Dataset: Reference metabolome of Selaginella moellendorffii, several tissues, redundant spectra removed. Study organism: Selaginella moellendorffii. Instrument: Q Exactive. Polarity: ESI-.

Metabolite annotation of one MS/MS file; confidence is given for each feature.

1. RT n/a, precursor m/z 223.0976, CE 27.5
strong (>30%): 59.0138 [C2H3O2-] 179.1077 [C11H15O2- loss of CO2]
medium (5-30%): 85.0295 [C4H5O2-] 107.0867 [C8H11-] 135.1179 [C10H15- loss of C2O4] 161.0971 [C11H13O- loss of CH2O3]
-> Ion C12H15O4-, likely [M-H]- of C12H16O4; structure open.

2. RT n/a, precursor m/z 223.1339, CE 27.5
strong (>30%): 59.0137 [C2H3O2-] 99.0815 [C6H11O-]
medium (5-30%): 85.0294 [C4H5O2-] 97.0656 [C6H9O-] 119.0897 141.0175 208.0376
weak (<5%): 50.0743 147.9995
-> Ion formula C13H19O3-; adduct and structure open.

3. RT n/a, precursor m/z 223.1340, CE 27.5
strong (>30%): 111.0814 [C7H11O-] 179.1439 [C12H19O- loss of CO2] 223.1339 [C13H19O3- (precursor)]
medium (5-30%): 59.0137 [C2H3O2-] 85.0294 [C4H5O2-] 96.9599 109.0656 [C7H9O-] 111.0084 [C5H3O3-] 123.0813 [C8H11O-] 177.1279 [C12H17O- loss of CH2O2]
weak (<5%): 69.0349 [C4H5O-] 73.0711 92.0238 149.0966 [C10H13O- loss of C3H6O2] 151.9365 191.1189 203.1562 205.0353
-> Ion formula C13H19O3-; adduct and structure open.

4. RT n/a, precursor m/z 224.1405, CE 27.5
strong (>30%): 141.0921 [C8H13O2- loss of C3H5N3] 224.1403 [C11H18N3O2- (precursor)]
medium (5-30%): 71.0138 [C3H3O2-] 82.0409 [C3H4N3-]
-> Ion formula C11H18N3O2-; adduct and structure open.

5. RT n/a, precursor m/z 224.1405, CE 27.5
strong (>30%): 141.0920 [C8H13O2- loss of C3H5N3] 224.1406 [C11H18N3O2- (precursor)]
medium (5-30%): 71.0138 [C3H3O2-] 82.0411 [C3H4N3-]
-> Ion formula C11H18N3O2-; adduct and structure open.

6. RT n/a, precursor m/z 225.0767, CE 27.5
strong (>30%): 165.0189 [C8H5O4- loss of C3H8O] 180.0427 [C9H8O4-•] 195.0662 [C10H11O4- loss of CH2O] 210.0533 [C10H10O5-•] 225.0767 [C11H13O5- (precursor)]
medium (5-30%): 122.0370 195.0300 [C9H7O5- loss of C2H6]
weak (<5%): 137.0243 [C7H5O3- loss of C4H8O2]
-> Ion formula C11H13O5-; adduct and structure open. Likely class: Organooxygen compounds.

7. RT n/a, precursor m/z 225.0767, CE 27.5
strong (>30%): 195.0298 [C9H7O5- loss of C2H6] 210.0533 [C10H10O5-•] 225.0766 [C11H13O5- (precursor)]
medium (5-30%): 123.0083
-> Ion formula C11H13O5-; adduct and structure open.

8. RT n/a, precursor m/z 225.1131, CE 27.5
strong (>30%): 181.1232 [C11H17O2- loss of CO2] 207.1026 [C12H15O3- loss of H2O] 225.1131 [C12H17O4- (precursor)]
medium (5-30%): 97.0292 [C5H5O2-] 99.0086 [C4H3O3-] 163.1122 [C11H15O- loss of CH2O3]
-> Ion formula C12H17O4-; adduct and structure open.

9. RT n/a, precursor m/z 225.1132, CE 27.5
strong (>30%): 207.1027 [C12H15O3- loss of H2O] 225.1133 [C12H17O4- (precursor)]
medium (5-30%): 95.0499 97.0294 [C5H5O2-] 109.0658 [C7H9O-] 110.0371 [C6H6O2-•] 163.1127 [C11H15O- loss of CH2O3] 181.1236 [C11H17O2- loss of CO2] 189.0915 [C12H13O2- loss of 2 H2O]
weak (<5%): 59.0138 [C2H3O2-] 169.1234 179.1076 [C11H15O2- loss of CH2O2] 197.1185
-> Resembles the [M-H]- spectrum of 4-Oxododecanedioic acid (O=C(O)CCCCCCCC(=O)CCC(=O)O, m/z 243.1238); the precursor differs by -H2O. (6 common, 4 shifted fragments) That gives C12H17O4-. The formula is firmer than the structure.

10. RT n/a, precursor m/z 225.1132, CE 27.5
strong (>30%): 181.1234 [C11H17O2- loss of CO2]
medium (5-30%): 163.1125 [C11H15O- loss of CH2O3]
-> Ion formula C12H17O4-; adduct and structure open.

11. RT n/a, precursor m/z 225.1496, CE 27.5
strong (>30%): 207.1391 [C13H19O2- loss of H2O] 225.1497 [C13H21O3- (precursor)]
medium (5-30%): 195.1389 [C12H19O2- loss of CH2O]
weak (<5%): 59.0137 [C2H3O2-] 178.8345 181.1237 [C11H17O2- loss of C2H4O] 181.1604 [C12H21O- loss of CO2] 197.1551 [C12H21O2- loss of CO]
-> Ion C13H21O3-, likely [M-H]- of C13H22O3; structure open.

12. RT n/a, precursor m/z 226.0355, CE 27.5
strong (>30%): 110.0246 [C5H4NO2-] 115.0036 [C4H3O4-] 182.0459 [C8H8NO4- loss of CO2] 226.0357 [C9H8NO6- (precursor)]
medium (5-30%): 67.0188 [C4H3O-] 71.0136 [C3H3O2-] 111.0086 [C5H3O3-] 164.0351 [C8H6NO3- loss of CH2O3] 208.0253 [C9H6NO5- loss of H2O]
-> Ion formula C9H8NO6-; adduct and structure open. Likely class: Carboxylic acids and derivatives.

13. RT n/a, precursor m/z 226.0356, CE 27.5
strong (>30%): 110.0246 [C5H4NO2-] 115.0035 [C4H3O4-] 182.0457 [C8H8NO4- loss of CO2] 226.0356 [C9H8NO6- (precursor)]
medium (5-30%): 67.0187 [C4H3O-] 71.0138 [C3H3O2-] 109.0407 111.0087 [C5H3O3-] 138.0559 [C7H8NO2- loss of C2O4] 164.0351 [C8H6NO3- loss of CH2O3] 208.0250 [C9H6NO5- loss of H2O]
-> Ion formula C9H8NO6-; adduct and structure open. Likely class: Carboxylic acids and derivatives.

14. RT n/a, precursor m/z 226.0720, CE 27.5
strong (>30%): 110.0610 [C6H8NO-] 115.0035 [C4H3O4-] 132.0303 [C4H6NO4- loss of C6H6O] 182.0821 [C9H12NO3- loss of CO2] 226.0720 [C10H12NO5- (precursor)]
medium (5-30%): 71.0137 [C3H3O2-] 88.0401 [C3H6NO2-] 111.0449 [C6H7O2-] 138.0924 [C8H12NO- loss of C2O4] 164.0717 [C9H10NO2- loss of CH2O3]
-> Ion C10H12NO5-, likely [M-H]- of C10H13NO5; structure open. Likely class: Carboxylic acids and derivatives.
Candidates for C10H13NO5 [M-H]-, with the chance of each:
- 2-[[(2E,4E)-hexa-2,4-dienoyl]amino]butanedioic acid, CC=CC=CC(=O)NC(CC(=O)O)C(=O)O: 0.30
- 2-(cyclopent-3-ene-1-carbonylamino)butanedioic acid, O=C(O)CC(NC(=O)C1CC=CC1)C(=O)O: 0.16
- none of these: 0.54

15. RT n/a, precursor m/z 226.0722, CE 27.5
strong (>30%): 110.0610 [C6H8NO-] 115.0035 [C4H3O4-] 132.0301 [C4H6NO4- loss of C6H6O] 182.0820 [C9H12NO3- loss of CO2] 226.0720 [C10H12NO5- (precursor)]
medium (5-30%): 71.0138 [C3H3O2-] 88.0402 [C3H6NO2-] 111.0449 [C6H7O2-] 138.0923 [C8H12NO- loss of C2O4] 164.0715 [C9H10NO2- loss of CH2O3]
weak (<5%): 208.0616 [C10H10NO4- loss of H2O]
-> Ion C10H12NO5-, likely [M-H]- of C10H13NO5; structure open. Likely class: Carboxylic acids and derivatives.
Candidates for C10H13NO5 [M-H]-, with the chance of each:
- 2-[[(2E,4E)-hexa-2,4-dienoyl]amino]butanedioic acid, CC=CC=CC(=O)NC(CC(=O)O)C(=O)O: 0.30
- 2-(cyclopent-3-ene-1-carbonylamino)butanedioic acid, O=C(O)CC(NC(=O)C1CC=CC1)C(=O)O: 0.16
- none of these: 0.54

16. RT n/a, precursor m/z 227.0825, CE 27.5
strong (>30%): 98.0246 [C4H4NO2-]
medium (5-30%): 209.1174 227.0827 [C13H11N2O2- (precursor)]
weak (<5%): 97.0168 116.0503 [C8H6N-]
-> Ion C13H11N2O2-, likely [M-H]- of C13H12N2O2; structure open. Likely class: Indoles and derivatives.
Candidates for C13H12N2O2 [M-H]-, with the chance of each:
- 5-(1H-indol-3-ylmethyl)pyrrolidine-2,4-dione, O=C1CC(=O)C(Cc2c[nH]c3ccccc23)N1: 0.36
- none of these: 0.64

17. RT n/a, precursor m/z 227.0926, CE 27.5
strong (>30%): 183.1025 [C10H15O3- loss of CO2] 227.0925 [C11H15O5- (precursor)]
medium (5-30%): 71.0502 [C4H7O-] 111.0815 [C7H11O-] 139.1130 [C9H15O- loss of C2O4] 165.0925 [C10H13O2- loss of CH2O3]
-> Ion C11H15O5-, likely [M-H]- of C11H16O5; structure open.

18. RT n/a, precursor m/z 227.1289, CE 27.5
strong (>30%): 199.1339 [C11H19O3- loss of CO] 227.1289 [C12H19O4- (precursor)]
medium (5-30%): 58.0059 209.1184 [C12H17O3- loss of H2O]
weak (<5%): 165.1283 [C11H17O- loss of CH2O3] 181.1233 [C11H17O2- loss of CH2O2]
-> Ion formula C12H19O4-; adduct and structure open.

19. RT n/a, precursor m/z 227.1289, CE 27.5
strong (>30%): 165.1281 [C11H17O- loss of CH2O3] 183.1389 [C11H19O2- loss of CO2] 209.1186 [C12H17O3- loss of H2O] 227.1289 [C12H19O4- (precursor)]
weak (<5%): 59.0137 [C2H3O2-] 97.0657 [C6H9O-] 119.9110 182.9856 208.9336
-> Ion formula C12H19O4-; adduct and structure open. Likely class: Fatty Acyls.

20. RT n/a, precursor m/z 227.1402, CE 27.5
strong (>30%): 58.0297 [C2H4NO-] 129.1032 [C6H13N2O- loss of C5H6O2] 183.1502 [C10H19N2O- loss of CO2] 227.1401 [C11H19N2O3- (precursor)]
medium (5-30%): 96.0454 [C5H6NO-] 112.0765 [C6H10NO-] 114.0558 [C5H8NO2-] 139.0762 [C8H11O2- loss of C3H8N2O] 141.1032 [C7H13N2O- loss of C4H6O2] 167.1189 [C9H15N2O- loss of C2H4O2] 209.1299 [C11H17N2O2- loss of H2O]
weak (<5%): 66.0347 [C4H4N-] 68.0504 [C4H6N-] 70.0662 [C4H8N-] 109.0168 109.0409 [C5H5N2O-] 140.0715 [C7H10NO2- loss of C4H9NO] 183.1154 210.0768
-> Ion formula C11H19N2O3-; adduct and structure open.

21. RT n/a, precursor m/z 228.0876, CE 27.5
strong (>30%): 88.0403 [C3H6NO2-] 112.0767 [C6H10NO-] 115.0036 [C4H3O4-] 132.0301 [C4H6NO4- loss of C6H8O] 184.0977 [C9H14NO3- loss of CO2] 228.0875 [C10H14NO5- (precursor)]
medium (5-30%): 71.0137 [C3H3O2-] 113.0608 [C6H9O2-] 114.0194 [C4H4NO3-] 140.1083 [C8H14NO- loss of C2O4] 166.0868 [C9H12NO2- loss of CH2O3]
-> Ion C10H14NO5-, likely [M-H]- of C10H15NO5; structure open. Likely class: Carboxylic acids and derivatives.
Candidates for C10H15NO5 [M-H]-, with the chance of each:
- CCC=CCC(=O)NC(CC(=O)O)C(=O)O (in silico): 0.16
- CC(C)=CCC(=O)NC(CC(=O)O)C(=O)O (in silico): 0.04
- none of these: 0.80

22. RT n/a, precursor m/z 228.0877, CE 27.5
strong (>30%): 88.0403 [C3H6NO2-] 112.0766 [C6H10NO-] 113.0606 [C6H9O2-] 184.0975 [C9H14NO3- loss of CO2] 228.0875 [C10H14NO5- (precursor)]
medium (5-30%): 71.0137 [C3H3O2-] 96.9927 [C4HO3-] 114.0192 [C4H4NO3-] 115.0033 [C4H3O4-] 166.0868 [C9H12NO2- loss of CH2O3] 210.0772 [C10H12NO4- loss of H2O]
-> Ion formula C10H14NO5-; adduct and structure open. Likely class: Carboxylic acids and derivatives.
